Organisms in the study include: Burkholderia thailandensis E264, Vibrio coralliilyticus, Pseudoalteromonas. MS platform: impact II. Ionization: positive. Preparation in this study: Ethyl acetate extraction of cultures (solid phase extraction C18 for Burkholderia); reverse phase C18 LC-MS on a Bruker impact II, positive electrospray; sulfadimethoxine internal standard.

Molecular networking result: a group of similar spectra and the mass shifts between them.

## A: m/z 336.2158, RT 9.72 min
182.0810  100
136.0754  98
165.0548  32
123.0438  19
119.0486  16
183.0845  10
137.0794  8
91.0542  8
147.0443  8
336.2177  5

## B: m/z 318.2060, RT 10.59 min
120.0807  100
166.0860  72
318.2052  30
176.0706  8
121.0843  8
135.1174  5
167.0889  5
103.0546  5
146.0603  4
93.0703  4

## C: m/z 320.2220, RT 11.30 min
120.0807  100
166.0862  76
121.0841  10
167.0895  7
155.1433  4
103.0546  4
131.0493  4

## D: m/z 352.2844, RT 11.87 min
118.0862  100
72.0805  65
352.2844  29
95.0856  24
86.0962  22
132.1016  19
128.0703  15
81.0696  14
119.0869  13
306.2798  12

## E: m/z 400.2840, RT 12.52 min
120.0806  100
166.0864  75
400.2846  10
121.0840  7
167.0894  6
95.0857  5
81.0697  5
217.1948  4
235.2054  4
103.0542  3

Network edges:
E vs C: delta m/z 80.0620, +C6H8
A vs C: delta m/z 15.9938, +O
E vs B: delta m/z 82.0781, +C6H10
E vs D: delta m/z 47.9996, +C4

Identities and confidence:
C: Phe-C10:0, C19H29NO3, [M+H]+, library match (level 2). SMILES CCCCCCCCCC(=O)NC(Cc1ccccc1)C(=O)O
E: Likely formula C25H37NO3 ([M+H]+, ion C25H38NO3+).
A: Marker ions: 136.0754 tyrosine immonium, 91.0542 benzyl/tropylium. [M+H]+, C19H29NO4, CCCCCCCCCC(=O)NC(Cc1ccc(O)cc1)C(=O)O, C10:0 N-Acyl Tyrosine [level 2]
B: The ion is C19H28NO3+. Class: Carboxylic acids and derivatives.
D: Peaks explained: 118.0862 C5H12NO2+, 95.0856 C7H11+, 86.0962 C5H12N+, 72.0805 C4H10N+. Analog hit: FA 16:2 amide of leucine | [M+H]+ | delta -14.0157 | -CH2. Formula C21H37NO3, [M+H]+. Most simply one CH2 fewer (demethylated form or lower homolog), position undetermined. The link is tentative.
